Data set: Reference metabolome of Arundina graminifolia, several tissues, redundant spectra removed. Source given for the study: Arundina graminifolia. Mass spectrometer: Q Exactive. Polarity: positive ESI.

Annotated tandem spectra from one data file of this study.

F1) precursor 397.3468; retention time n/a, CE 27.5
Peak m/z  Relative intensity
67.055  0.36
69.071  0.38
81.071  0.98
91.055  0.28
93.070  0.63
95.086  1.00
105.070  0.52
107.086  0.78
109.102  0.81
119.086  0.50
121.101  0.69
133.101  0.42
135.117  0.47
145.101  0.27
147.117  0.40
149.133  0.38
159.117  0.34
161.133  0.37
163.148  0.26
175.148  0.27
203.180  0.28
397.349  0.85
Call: Composition C28H45O+; not identified further. Likely class: Steroids and steroid derivatives. Confidence 1.00.
Fragment ions: m/z 67.055 C5H7+ | m/z 69.071 C5H9+ | m/z 81.071 C6H9+ | m/z 91.055 C7H7+ | m/z 93.070 C7H9+ | m/z 95.086 C7H11+ | m/z 105.070 C8H9+ | m/z 107.086 C8H11+ | m/z 109.102 C8H13+ | m/z 119.086 C9H11+ | m/z 121.101 C9H13+ | m/z 133.101 C10H13+ | m/z 135.117 C10H15+ | m/z 145.101 C11H13+ | m/z 147.117 C11H15+ | m/z 149.133 C11H17+ | m/z 159.117 C12H15+ | m/z 161.133 C12H17+ | m/z 163.148 C12H19+ | m/z 175.148 C13H19+ | m/z 203.180 C15H23+ | m/z 397.349 C28H45O+ precursor

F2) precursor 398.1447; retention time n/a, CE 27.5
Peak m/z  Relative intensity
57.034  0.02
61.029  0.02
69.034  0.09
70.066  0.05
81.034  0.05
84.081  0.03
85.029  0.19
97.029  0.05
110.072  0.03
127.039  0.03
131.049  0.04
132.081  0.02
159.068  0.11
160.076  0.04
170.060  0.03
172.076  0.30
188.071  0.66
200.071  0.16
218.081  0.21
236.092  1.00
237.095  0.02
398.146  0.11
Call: C18H24NO9+; most likely C18H23NO9 as [M+H]+. No structure assigned. Confidence 0.95.
Fragment ions: m/z 69.034 C4H5O+ | m/z 70.066 C4H8N+ | m/z 81.034 C5H5O+ | m/z 85.029 C4H5O2+ | m/z 97.029 C5H5O2+ | m/z 131.049 C9H7O+ | m/z 159.068 C10H9NO+• | m/z 160.076 C10H10NO+ | m/z 172.076 C11H10NO+ | m/z 188.071 C11H10NO2+ | m/z 200.071 C12H10NO2+ | m/z 218.081 C12H12NO3+ | m/z 236.092 C12H14NO4+ | m/z 398.146 C18H24NO9+ precursor

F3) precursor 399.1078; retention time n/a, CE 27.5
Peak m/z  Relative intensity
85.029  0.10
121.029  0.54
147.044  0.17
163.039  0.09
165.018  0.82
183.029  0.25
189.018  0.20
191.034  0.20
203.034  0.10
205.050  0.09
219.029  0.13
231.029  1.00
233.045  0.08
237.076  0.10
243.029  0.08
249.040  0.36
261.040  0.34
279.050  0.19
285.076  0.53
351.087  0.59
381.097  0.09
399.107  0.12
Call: Tentative composition C21H19O8+. Confidence 0.70.
Fragment ions: m/z 85.029 C4H5O2+ | m/z 121.029 C7H5O2+ | m/z 147.044 C9H7O2+ | m/z 163.039 C9H7O3+ | m/z 165.018 C8H5O4+ | m/z 183.029 C8H7O5+ | m/z 191.034 C10H7O4+ | m/z 203.034 C11H7O4+ | m/z 205.050 C11H9O4+ | m/z 219.029 C11H7O5+ | m/z 231.029 C12H7O5+ | m/z 233.045 C12H9O5+ | m/z 237.076 C12H13O5+ | m/z 243.029 C13H7O5+ | m/z 249.040 C12H9O6+ | m/z 261.040 C13H9O6+ | m/z 279.050 C13H11O7+ | m/z 285.076 C16H13O5+ | m/z 351.087 C20H15O6+ (CH4O2 lost) | m/z 381.097 C21H17O7+ (H2O lost) | m/z 399.107 C21H19O8+ precursor

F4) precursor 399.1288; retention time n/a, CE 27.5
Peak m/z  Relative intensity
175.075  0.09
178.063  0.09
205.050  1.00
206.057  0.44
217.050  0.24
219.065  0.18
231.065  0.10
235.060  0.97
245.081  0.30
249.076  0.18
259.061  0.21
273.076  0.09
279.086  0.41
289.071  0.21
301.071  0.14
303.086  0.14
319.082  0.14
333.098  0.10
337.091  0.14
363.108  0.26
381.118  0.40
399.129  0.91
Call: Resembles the [M+H]+ spectrum of Isobiflorin (Cc1cc(=O)c2c(O)cc(O)c(C3OC(CO)C(O)C(O)C3O)c2o1, m/z 355.1024); the precursor differs by +C2H4O. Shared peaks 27, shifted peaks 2. That gives C18H22O10 ([M+H]+). The scaffold is a hypothesis.
Fragment ions: m/z 205.050 C11H9O4+ | m/z 206.057 C11H10O4+• | m/z 217.050 C12H9O4+ | m/z 219.065 C12H11O4+ | m/z 231.065 C13H11O4+ | m/z 235.060 C12H11O5+ | m/z 245.081 C14H13O4+ | m/z 249.076 C13H13O5+ | m/z 273.076 C15H13O5+ | m/z 279.086 C14H15O6+ | m/z 289.071 C15H13O6+ | m/z 301.071 C16H13O6+ (C2H10O4 lost) | m/z 319.082 C16H15O7+ (C2H8O3 lost) | m/z 333.098 C17H17O7+ (CH6O3 lost) | m/z 363.108 C18H19O8+ (2 H2O lost) | m/z 381.118 C18H21O9+ (H2O lost) | m/z 399.129 C18H23O10+ precursor

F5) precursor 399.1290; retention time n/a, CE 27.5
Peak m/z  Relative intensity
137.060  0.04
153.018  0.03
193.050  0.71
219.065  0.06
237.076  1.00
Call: C18H23O10+; most likely C18H22O10 as [M+H]+. No structure assigned. Likely class: Organooxygen compounds. Confidence 0.99.
Fragment ions: m/z 193.050 C10H9O4+ | m/z 219.065 C12H11O4+ | m/z 237.076 C12H13O5+
Possible structures for C18H22O10 [M+H]+ (probability): CC(O)Cc1cc(=O)c2c(O)cc(OC3OC(CO)C(O)C(O)C3O)cc2o1 (in silico), p=10% | CC(O)Cc1cc2cc(OC3OC(CO)C(O)C(O)C3O)cc(O)c2c(=O)o1 (in silico), p=3% | something else, p=87%

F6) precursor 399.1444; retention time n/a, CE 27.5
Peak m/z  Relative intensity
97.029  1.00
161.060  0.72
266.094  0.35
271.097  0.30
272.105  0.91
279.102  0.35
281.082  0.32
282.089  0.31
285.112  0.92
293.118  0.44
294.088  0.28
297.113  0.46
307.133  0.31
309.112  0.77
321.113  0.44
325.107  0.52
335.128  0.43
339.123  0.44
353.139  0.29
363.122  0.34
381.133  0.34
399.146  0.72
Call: Composition C22H23O7+; not identified further. Confidence 0.97.
Fragment ions: m/z 97.029 C5H5O2+ | m/z 161.060 C10H9O2+ | m/z 266.094 C17H14O3+• | m/z 271.097 C16H15O4+ | m/z 272.105 C16H16O4+• | m/z 279.102 C18H15O3+ | m/z 281.082 C17H13O4+ | m/z 282.089 C17H14O4+• | m/z 285.112 C17H17O4+ | m/z 293.118 C19H17O3+ | m/z 297.113 C18H17O4+ | m/z 307.133 C20H19O3+ (C2H4O4 lost) | m/z 309.112 C19H17O4+ (C3H6O3 lost) | m/z 321.113 C20H17O4+ (C2H6O3 lost) | m/z 325.107 C19H17O5+ (C3H6O2 lost) | m/z 335.128 C21H19O4+ (CH2O2 + H2O lost) | m/z 339.123 C20H19O5+ (C2H4O2 lost) | m/z 353.139 C21H21O5+ (CH2O2 lost) | m/z 381.133 C22H21O6+ (H2O lost) | m/z 399.146 C22H23O7+ precursor

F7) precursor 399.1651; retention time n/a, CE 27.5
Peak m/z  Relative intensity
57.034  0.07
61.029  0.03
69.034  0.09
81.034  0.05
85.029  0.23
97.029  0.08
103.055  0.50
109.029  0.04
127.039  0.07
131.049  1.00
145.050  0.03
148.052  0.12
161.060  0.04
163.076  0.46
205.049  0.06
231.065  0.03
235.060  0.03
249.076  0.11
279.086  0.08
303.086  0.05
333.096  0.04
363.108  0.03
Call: Composition C19H27O9+; not identified further. Confidence 1.00.
Fragment ions: m/z 57.034 C3H5O+ | m/z 69.034 C4H5O+ | m/z 81.034 C5H5O+ | m/z 85.029 C4H5O2+ | m/z 97.029 C5H5O2+ | m/z 103.055 C8H7+ | m/z 127.039 C6H7O3+ | m/z 131.049 C9H7O+ | m/z 148.052 C9H8O2+• | m/z 161.060 C10H9O2+ | m/z 163.076 C10H11O2+ | m/z 205.049 C11H9O4+ | m/z 249.076 C13H13O5+ | m/z 279.086 C14H15O6+

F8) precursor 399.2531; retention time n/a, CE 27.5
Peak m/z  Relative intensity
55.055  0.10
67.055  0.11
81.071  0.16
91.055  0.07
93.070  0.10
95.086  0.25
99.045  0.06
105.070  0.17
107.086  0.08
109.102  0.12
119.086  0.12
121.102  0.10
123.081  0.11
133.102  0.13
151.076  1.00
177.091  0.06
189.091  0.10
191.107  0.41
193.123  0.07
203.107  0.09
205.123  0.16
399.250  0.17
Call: Composition C25H35O4+; not identified further. Likely class: Prenol lipids. Confidence 1.00.
Fragment ions: m/z 55.055 C4H7+ | m/z 67.055 C5H7+ | m/z 81.071 C6H9+ | m/z 91.055 C7H7+ | m/z 93.070 C7H9+ | m/z 95.086 C7H11+ | m/z 99.045 C5H7O2+ | m/z 105.070 C8H9+ | m/z 107.086 C8H11+ | m/z 109.102 C8H13+ | m/z 119.086 C9H11+ | m/z 121.102 C9H13+ | m/z 123.081 C8H11O+ | m/z 133.102 C10H13+ | m/z 151.076 C9H11O2+ | m/z 177.091 C11H13O2+ | m/z 189.091 C12H13O2+ | m/z 191.107 C12H15O2+ | m/z 193.123 C12H17O2+ | m/z 203.107 C13H15O2+ | m/z 205.123 C13H17O2+ | m/z 399.250 C25H35O4+ precursor

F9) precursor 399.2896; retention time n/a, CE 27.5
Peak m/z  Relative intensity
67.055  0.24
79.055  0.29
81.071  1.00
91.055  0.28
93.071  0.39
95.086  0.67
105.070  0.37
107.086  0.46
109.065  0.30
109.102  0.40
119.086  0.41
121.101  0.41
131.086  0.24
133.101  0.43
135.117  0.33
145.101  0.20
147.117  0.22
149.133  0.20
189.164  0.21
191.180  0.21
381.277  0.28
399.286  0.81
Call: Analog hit: enoxolone | CC1(C(=O)O)CCC2(C)CCC3(C)C(=CC(=O)C4C5(C)CCC(O)C(C)(C)C5CCC43C)C2C1 | [M+H-H2O]+ | delta -54.0470 | -C4H6. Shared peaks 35, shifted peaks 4. Ion formula C26H39O3+. The scaffold is a hypothesis.
Fragment ions: m/z 67.055 C5H7+ | m/z 79.055 C6H7+ | m/z 81.071 C6H9+ | m/z 91.055 C7H7+ | m/z 93.071 C7H9+ | m/z 95.086 C7H11+ | m/z 105.070 C8H9+ | m/z 107.086 C8H11+ | m/z 109.065 C7H9O+ | m/z 109.102 C8H13+ | m/z 119.086 C9H11+ | m/z 121.101 C9H13+ | m/z 131.086 C10H11+ | m/z 133.101 C10H13+ | m/z 135.117 C10H15+ | m/z 145.101 C11H13+ | m/z 147.117 C11H15+ | m/z 149.133 C11H17+ | m/z 189.164 C14H21+ | m/z 399.286 C26H39O3+ precursor

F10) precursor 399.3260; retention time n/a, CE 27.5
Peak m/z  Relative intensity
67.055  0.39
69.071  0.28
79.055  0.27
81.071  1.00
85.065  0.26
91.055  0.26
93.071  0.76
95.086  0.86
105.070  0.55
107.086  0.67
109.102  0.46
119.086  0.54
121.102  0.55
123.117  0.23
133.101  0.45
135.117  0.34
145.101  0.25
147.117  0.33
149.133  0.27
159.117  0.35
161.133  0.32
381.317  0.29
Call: Composition C27H43O2+; not identified further. Confidence 0.99.
Fragment ions: m/z 67.055 C5H7+ | m/z 69.071 C5H9+ | m/z 79.055 C6H7+ | m/z 81.071 C6H9+ | m/z 85.065 C5H9O+ | m/z 91.055 C7H7+ | m/z 93.071 C7H9+ | m/z 95.086 C7H11+ | m/z 105.070 C8H9+ | m/z 107.086 C8H11+ | m/z 109.102 C8H13+ | m/z 119.086 C9H11+ | m/z 121.102 C9H13+ | m/z 123.117 C9H15+ | m/z 133.101 C10H13+ | m/z 135.117 C10H15+ | m/z 145.101 C11H13+ | m/z 147.117 C11H15+ | m/z 149.133 C11H17+ | m/z 159.117 C12H15+ | m/z 161.133 C12H17+ | m/z 381.317 C27H41O+ (H2O lost)

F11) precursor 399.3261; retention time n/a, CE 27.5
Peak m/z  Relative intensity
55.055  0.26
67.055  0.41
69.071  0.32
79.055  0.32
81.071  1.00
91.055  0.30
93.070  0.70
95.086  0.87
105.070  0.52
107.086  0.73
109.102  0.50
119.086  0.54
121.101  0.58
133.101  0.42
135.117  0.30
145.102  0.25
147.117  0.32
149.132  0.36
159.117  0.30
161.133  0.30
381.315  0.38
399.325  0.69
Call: Composition C27H43O2+; not identified further. Confidence 0.98.
Fragment ions: m/z 55.055 C4H7+ | m/z 67.055 C5H7+ | m/z 69.071 C5H9+ | m/z 79.055 C6H7+ | m/z 81.071 C6H9+ | m/z 91.055 C7H7+ | m/z 93.070 C7H9+ | m/z 95.086 C7H11+ | m/z 105.070 C8H9+ | m/z 107.086 C8H11+ | m/z 109.102 C8H13+ | m/z 119.086 C9H11+ | m/z 121.101 C9H13+ | m/z 133.101 C10H13+ | m/z 135.117 C10H15+ | m/z 145.102 C11H13+ | m/z 147.117 C11H15+ | m/z 149.132 C11H17+ | m/z 159.117 C12H15+ | m/z 161.133 C12H17+ | m/z 381.315 C27H41O+ (H2O lost) | m/z 399.325 C27H43O2+ precursor

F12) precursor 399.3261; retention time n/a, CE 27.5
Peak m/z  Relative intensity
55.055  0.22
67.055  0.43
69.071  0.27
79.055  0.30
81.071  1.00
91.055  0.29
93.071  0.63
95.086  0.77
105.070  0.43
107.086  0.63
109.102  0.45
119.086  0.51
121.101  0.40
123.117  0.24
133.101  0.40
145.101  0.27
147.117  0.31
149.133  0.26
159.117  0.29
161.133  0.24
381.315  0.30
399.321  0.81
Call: No annotation.

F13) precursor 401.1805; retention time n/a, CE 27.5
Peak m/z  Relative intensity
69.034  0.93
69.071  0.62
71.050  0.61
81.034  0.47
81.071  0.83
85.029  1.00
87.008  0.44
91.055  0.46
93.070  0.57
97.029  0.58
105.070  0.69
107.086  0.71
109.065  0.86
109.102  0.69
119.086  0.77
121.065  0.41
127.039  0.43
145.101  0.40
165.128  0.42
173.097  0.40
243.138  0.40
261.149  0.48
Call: C19H29O9+; most likely C19H28O9 as [M+H]+. No structure assigned. Confidence 0.94.
Fragment ions: m/z 69.034 C4H5O+ | m/z 69.071 C5H9+ | m/z 71.050 C4H7O+ | m/z 81.034 C5H5O+ | m/z 81.071 C6H9+ | m/z 85.029 C4H5O2+ | m/z 87.008 C3H3O3+ | m/z 91.055 C7H7+ | m/z 93.070 C7H9+ | m/z 97.029 C5H5O2+ | m/z 105.070 C8H9+ | m/z 107.086 C8H11+ | m/z 109.065 C7H9O+ | m/z 109.102 C8H13+ | m/z 119.086 C9H11+ | m/z 121.065 C8H9O+ | m/z 127.039 C6H7O3+ | m/z 145.101 C11H13+ | m/z 165.128 C11H17O+ | m/z 173.097 C12H13O+ | m/z 243.138 C16H19O2+ | m/z 261.149 C16H21O3+

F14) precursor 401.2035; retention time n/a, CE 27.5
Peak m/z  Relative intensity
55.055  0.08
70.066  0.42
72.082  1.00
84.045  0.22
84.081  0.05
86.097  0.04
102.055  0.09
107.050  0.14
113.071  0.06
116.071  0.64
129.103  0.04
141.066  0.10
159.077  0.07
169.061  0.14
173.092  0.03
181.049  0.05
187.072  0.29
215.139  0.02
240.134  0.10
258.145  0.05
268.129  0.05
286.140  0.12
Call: C17H29N4O7+; most likely C17H28N4O7 as [M+H]+. No structure assigned. Confidence 0.91.
Fragment ions: m/z 55.055 C4H7+ | m/z 70.066 C4H8N+ | m/z 72.082 C4H10N+ | m/z 84.045 C4H6NO+ | m/z 84.081 C5H10N+ | m/z 86.097 C5H12N+ | m/z 102.055 C4H8NO2+ | m/z 107.050 C7H7O+ | m/z 113.071 C5H9N2O+ | m/z 116.071 C5H10NO2+ | m/z 141.066 C6H9N2O2+ | m/z 159.077 C6H11N2O3+ | m/z 169.061 C7H9N2O3+ | m/z 181.049 C9H9O4+ | m/z 187.072 C7H11N2O4+ | m/z 240.134 C11H18N3O3+ | m/z 258.145 C11H20N3O4+ | m/z 268.129 C12H18N3O4+ | m/z 286.140 C12H20N3O5+
Possible structures for C17H28N4O7 [M+H]+ (probability): CC(C)C(NC(=O)CNC(=O)C(N)CCC(=O)O)C(=O)N1CCCC1C(=O)O (in silico), p=16% | something else, p=84%

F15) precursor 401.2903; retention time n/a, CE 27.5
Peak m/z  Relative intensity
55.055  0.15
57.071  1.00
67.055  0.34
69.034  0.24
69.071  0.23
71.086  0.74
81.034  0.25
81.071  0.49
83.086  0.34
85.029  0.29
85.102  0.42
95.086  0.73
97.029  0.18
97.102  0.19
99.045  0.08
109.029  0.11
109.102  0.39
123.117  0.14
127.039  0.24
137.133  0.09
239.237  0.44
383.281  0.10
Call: Composition C22H41O6+; not identified further. Confidence 1.00.
Fragment ions: m/z 55.055 C4H7+ | m/z 57.071 C4H9+ | m/z 67.055 C5H7+ | m/z 69.034 C4H5O+ | m/z 69.071 C5H9+ | m/z 71.086 C5H11+ | m/z 81.034 C5H5O+ | m/z 81.071 C6H9+ | m/z 83.086 C6H11+ | m/z 85.029 C4H5O2+ | m/z 85.102 C6H13+ | m/z 95.086 C7H11+ | m/z 97.029 C5H5O2+ | m/z 97.102 C7H13+ | m/z 99.045 C5H7O2+ | m/z 109.029 C6H5O2+ | m/z 109.102 C8H13+ | m/z 123.117 C9H15+ | m/z 127.039 C6H7O3+ | m/z 137.133 C10H17+ | m/z 239.237 C16H31O+ | m/z 383.281 C22H39O5+ (H2O lost)

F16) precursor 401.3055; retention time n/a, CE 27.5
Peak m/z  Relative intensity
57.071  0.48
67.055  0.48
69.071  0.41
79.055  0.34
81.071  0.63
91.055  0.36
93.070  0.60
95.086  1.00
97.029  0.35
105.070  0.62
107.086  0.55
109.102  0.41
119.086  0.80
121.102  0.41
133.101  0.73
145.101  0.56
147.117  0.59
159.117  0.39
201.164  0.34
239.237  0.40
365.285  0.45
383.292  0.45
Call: Precursor ion composition C26H41O3+; no structure assigned.
Fragment ions: m/z 57.071 C4H9+ | m/z 67.055 C5H7+ | m/z 69.071 C5H9+ | m/z 79.055 C6H7+ | m/z 81.071 C6H9+ | m/z 91.055 C7H7+ | m/z 93.070 C7H9+ | m/z 95.086 C7H11+ | m/z 97.029 C5H5O2+ | m/z 105.070 C8H9+ | m/z 107.086 C8H11+ | m/z 109.102 C8H13+ | m/z 119.086 C9H11+ | m/z 121.102 C9H13+ | m/z 133.101 C10H13+ | m/z 145.101 C11H13+ | m/z 147.117 C11H15+ | m/z 159.117 C12H15+ | m/z 201.164 C15H21+ | m/z 365.285 C26H37O+ (2 H2O lost)

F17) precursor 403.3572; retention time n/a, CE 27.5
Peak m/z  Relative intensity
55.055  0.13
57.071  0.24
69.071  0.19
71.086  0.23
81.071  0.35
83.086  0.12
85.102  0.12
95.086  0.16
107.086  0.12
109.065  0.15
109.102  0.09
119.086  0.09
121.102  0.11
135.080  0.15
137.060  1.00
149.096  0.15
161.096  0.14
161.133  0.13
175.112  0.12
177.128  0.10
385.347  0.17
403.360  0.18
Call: Tentative composition C27H47O2+. Confidence 0.87.
Fragment ions: m/z 55.055 C4H7+ | m/z 57.071 C4H9+ | m/z 69.071 C5H9+ | m/z 71.086 C5H11+ | m/z 81.071 C6H9+ | m/z 83.086 C6H11+ | m/z 85.102 C6H13+ | m/z 95.086 C7H11+ | m/z 107.086 C8H11+ | m/z 109.065 C7H9O+ | m/z 109.102 C8H13+ | m/z 119.086 C9H11+ | m/z 121.102 C9H13+ | m/z 135.080 C9H11O+ | m/z 137.060 C8H9O2+ | m/z 149.096 C10H13O+ | m/z 161.096 C11H13O+ | m/z 161.133 C12H17+ | m/z 175.112 C12H15O+ | m/z 177.128 C12H17O+ | m/z 385.347 C27H45O+ (H2O lost) | m/z 403.360 C27H47O2+ precursor

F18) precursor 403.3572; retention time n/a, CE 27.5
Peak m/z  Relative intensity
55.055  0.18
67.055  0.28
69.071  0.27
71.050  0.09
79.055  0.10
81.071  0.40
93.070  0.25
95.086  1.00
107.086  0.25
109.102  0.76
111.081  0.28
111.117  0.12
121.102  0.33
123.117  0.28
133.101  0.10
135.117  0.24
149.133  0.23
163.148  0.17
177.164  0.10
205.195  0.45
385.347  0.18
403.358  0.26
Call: Composition C27H47O2+; not identified further. Confidence 0.99.
Fragment ions: m/z 55.055 C4H7+ | m/z 67.055 C5H7+ | m/z 69.071 C5H9+ | m/z 71.050 C4H7O+ | m/z 79.055 C6H7+ | m/z 81.071 C6H9+ | m/z 93.070 C7H9+ | m/z 95.086 C7H11+ | m/z 107.086 C8H11+ | m/z 109.102 C8H13+ | m/z 111.081 C7H11O+ | m/z 111.117 C8H15+ | m/z 121.102 C9H13+ | m/z 123.117 C9H15+ | m/z 133.101 C10H13+ | m/z 135.117 C10H15+ | m/z 149.133 C11H17+ | m/z 163.148 C12H19+ | m/z 177.164 C13H21+ | m/z 205.195 C15H25+ | m/z 385.347 C27H45O+ (H2O lost) | m/z 403.358 C27H47O2+ precursor

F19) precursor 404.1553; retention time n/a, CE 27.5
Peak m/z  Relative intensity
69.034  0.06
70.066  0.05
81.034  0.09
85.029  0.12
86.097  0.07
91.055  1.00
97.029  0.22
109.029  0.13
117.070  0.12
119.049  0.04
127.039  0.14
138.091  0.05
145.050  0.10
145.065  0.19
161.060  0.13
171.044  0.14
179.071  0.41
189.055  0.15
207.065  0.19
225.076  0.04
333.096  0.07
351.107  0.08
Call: Composition C17H26NO10+; not identified further. Confidence 0.99.
Fragment ions: m/z 69.034 C4H5O+ | m/z 81.034 C5H5O+ | m/z 85.029 C4H5O2+ | m/z 91.055 C7H7+ | m/z 97.029 C5H5O2+ | m/z 109.029 C6H5O2+ | m/z 117.070 C9H9+ | m/z 119.049 C8H7O+ | m/z 127.039 C6H7O3+ | m/z 145.050 C6H9O4+ | m/z 145.065 C10H9O+ | m/z 161.060 C10H9O2+ | m/z 171.044 C11H7O2+ | m/z 179.071 C10H11O3+ | m/z 189.055 C11H9O3+ | m/z 207.065 C11H11O4+ | m/z 225.076 C11H13O5+

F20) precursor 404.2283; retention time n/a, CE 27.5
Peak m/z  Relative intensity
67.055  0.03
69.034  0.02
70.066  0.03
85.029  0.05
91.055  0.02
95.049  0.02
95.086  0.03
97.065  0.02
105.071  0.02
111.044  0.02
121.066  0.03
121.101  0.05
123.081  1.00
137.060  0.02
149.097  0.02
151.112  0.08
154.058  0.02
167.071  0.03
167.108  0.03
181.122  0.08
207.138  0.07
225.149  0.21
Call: C19H34NO8+; most likely C19H30O8 as [M+NH4]+. No structure assigned. Confidence 0.96.
Fragment ions: m/z 85.029 C4H5O2+ | m/z 121.101 C9H13+ | m/z 123.081 C8H11O+ | m/z 151.112 C10H15O+ | m/z 181.122 C11H17O2+ | m/z 207.138 C13H19O2+ | m/z 225.149 C13H21O3+
Possible structures for C19H30O8 [M+NH4]+ (probability): CC1=CC(=O)CC(C)(C)C1C1OC1C(C)OC1OC(CO)C(O)C(O)C1O (in silico), p=7% | CC(=O)CCC1=C(C)C(=O)C(OC2OC(CO)C(O)C(O)C2O)CC1(C)C, p=6% | something else, p=87%

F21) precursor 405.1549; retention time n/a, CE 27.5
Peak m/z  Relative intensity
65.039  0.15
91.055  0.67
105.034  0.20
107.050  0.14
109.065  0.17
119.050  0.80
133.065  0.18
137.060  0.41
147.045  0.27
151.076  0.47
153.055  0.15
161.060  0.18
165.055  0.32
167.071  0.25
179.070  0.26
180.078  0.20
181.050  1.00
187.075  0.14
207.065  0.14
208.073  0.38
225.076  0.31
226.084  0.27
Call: C21H25O8+; most likely C21H24O8 as [M+H]+. No structure assigned. Confidence 0.89.
Fragment ions: m/z 65.039 C5H5+ | m/z 91.055 C7H7+ | m/z 105.034 C7H5O+ | m/z 107.050 C7H7O+ | m/z 109.065 C7H9O+ | m/z 119.050 C8H7O+ | m/z 133.065 C9H9O+ | m/z 137.060 C8H9O2+ | m/z 147.045 C9H7O2+ | m/z 151.076 C9H11O2+ | m/z 153.055 C8H9O3+ | m/z 161.060 C10H9O2+ | m/z 165.055 C9H9O3+ | m/z 167.071 C9H11O3+ | m/z 179.070 C10H11O3+ | m/z 180.078 C10H12O3+• | m/z 181.050 C9H9O4+ | m/z 187.075 C12H11O2+ | m/z 207.065 C11H11O4+ | m/z 208.073 C11H12O4+• | m/z 225.076 C11H13O5+ | m/z 226.084 C11H14O5+•
Possible structures for C21H24O8 [M+H]+ (probability): COc1cc(C=CCO)ccc1OC(CO)C(=O)c1cc(OC)c(O)c(OC)c1 (in silico), p=14% | something else, p=86%

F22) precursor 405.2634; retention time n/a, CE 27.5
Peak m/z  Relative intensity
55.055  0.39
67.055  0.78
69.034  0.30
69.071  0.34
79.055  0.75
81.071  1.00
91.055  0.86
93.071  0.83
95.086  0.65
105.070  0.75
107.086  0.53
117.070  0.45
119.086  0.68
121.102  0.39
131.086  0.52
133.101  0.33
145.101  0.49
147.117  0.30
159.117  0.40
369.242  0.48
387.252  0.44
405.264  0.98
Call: Composition C24H37O5+; not identified further. Confidence 0.99.
Fragment ions: m/z 55.055 C4H7+ | m/z 67.055 C5H7+ | m/z 69.034 C4H5O+ | m/z 69.071 C5H9+ | m/z 79.055 C6H7+ | m/z 81.071 C6H9+ | m/z 91.055 C7H7+ | m/z 93.071 C7H9+ | m/z 95.086 C7H11+ | m/z 105.070 C8H9+ | m/z 107.086 C8H11+ | m/z 117.070 C9H9+ | m/z 119.086 C9H11+ | m/z 121.102 C9H13+ | m/z 131.086 C10H11+ | m/z 133.101 C10H13+ | m/z 145.101 C11H13+ | m/z 147.117 C11H15+ | m/z 159.117 C12H15+ | m/z 369.242 C24H33O3+ (2 H2O lost) | m/z 405.264 C24H37O5+ precursor

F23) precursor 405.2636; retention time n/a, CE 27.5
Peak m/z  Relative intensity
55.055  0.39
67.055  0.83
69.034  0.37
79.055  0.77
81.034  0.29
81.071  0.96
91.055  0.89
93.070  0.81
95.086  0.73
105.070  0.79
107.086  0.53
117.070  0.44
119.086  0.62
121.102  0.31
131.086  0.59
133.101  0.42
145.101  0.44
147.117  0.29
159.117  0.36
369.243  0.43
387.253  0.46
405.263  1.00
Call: Composition C24H37O5+; not identified further. Confidence 0.99.
Fragment ions: m/z 55.055 C4H7+ | m/z 67.055 C5H7+ | m/z 69.034 C4H5O+ | m/z 79.055 C6H7+ | m/z 81.034 C5H5O+ | m/z 81.071 C6H9+ | m/z 91.055 C7H7+ | m/z 93.070 C7H9+ | m/z 95.086 C7H11+ | m/z 105.070 C8H9+ | m/z 107.086 C8H11+ | m/z 117.070 C9H9+ | m/z 119.086 C9H11+ | m/z 121.102 C9H13+ | m/z 131.086 C10H11+ | m/z 133.101 C10H13+ | m/z 145.101 C11H13+ | m/z 147.117 C11H15+ | m/z 159.117 C12H15+ | m/z 369.243 C24H33O3+ (2 H2O lost) | m/z 387.253 C24H35O4+ (H2O lost) | m/z 405.263 C24H37O5+ precursor

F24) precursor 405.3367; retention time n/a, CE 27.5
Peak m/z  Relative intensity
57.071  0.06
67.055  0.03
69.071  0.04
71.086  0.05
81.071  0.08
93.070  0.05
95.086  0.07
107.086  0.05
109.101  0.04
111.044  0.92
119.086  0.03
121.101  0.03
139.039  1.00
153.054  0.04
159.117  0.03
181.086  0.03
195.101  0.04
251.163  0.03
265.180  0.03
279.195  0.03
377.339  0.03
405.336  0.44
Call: Composition C26H45O3+; not identified further. Confidence 0.99.
Fragment ions: m/z 57.071 C4H9+ | m/z 71.086 C5H11+ | m/z 81.071 C6H9+ | m/z 93.070 C7H9+ | m/z 95.086 C7H11+ | m/z 107.086 C8H11+ | m/z 111.044 C6H7O2+ | m/z 139.039 C7H7O3+ | m/z 153.054 C8H9O3+ | m/z 405.336 C26H45O3+ precursor

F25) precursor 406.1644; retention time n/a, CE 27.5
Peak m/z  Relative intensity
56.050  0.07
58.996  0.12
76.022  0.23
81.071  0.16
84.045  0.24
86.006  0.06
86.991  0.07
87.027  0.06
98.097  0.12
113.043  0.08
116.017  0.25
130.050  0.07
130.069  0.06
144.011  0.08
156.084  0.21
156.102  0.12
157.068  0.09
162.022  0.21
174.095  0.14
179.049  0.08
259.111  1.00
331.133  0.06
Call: C16H28N3O7S+; most likely C16H27N3O7S as [M+H]+. No structure assigned. Likely class: Carboxylic acids and derivatives. Confidence 0.93.
Fragment ions: m/z 56.050 C3H6N+ | m/z 58.996 C2H3S+ | m/z 76.022 C2H6NS+ | m/z 81.071 C6H9+ | m/z 84.045 C4H6NO+ | m/z 86.006 C3H4NS+ | m/z 86.991 C3H3OS+ | m/z 87.027 C4H7S+ | m/z 98.097 C6H12N+ | m/z 113.043 C6H9S+ | m/z 116.017 C4H6NOS+ | m/z 130.050 C5H8NO3+ | m/z 130.069 C6H12NS+ | m/z 144.011 C5H6NO2S+ | m/z 156.084 C8H14NS+ | m/z 156.102 C8H14NO2+ | m/z 157.068 C8H13OS+ | m/z 162.022 C5H8NO3S+ | m/z 174.095 C8H16NOS+ | m/z 259.111 C11H19N2O3S+ | m/z 331.133 C14H23N2O5S+ (C2H5NO2 lost)
Possible structures for C16H27N3O7S [M+H]+ (probability): CCCC(CC=O)SCC(NC(=O)CCC(N)C(=O)O)C(=O)NCC(=O)O, p=30% | something else, p=70%
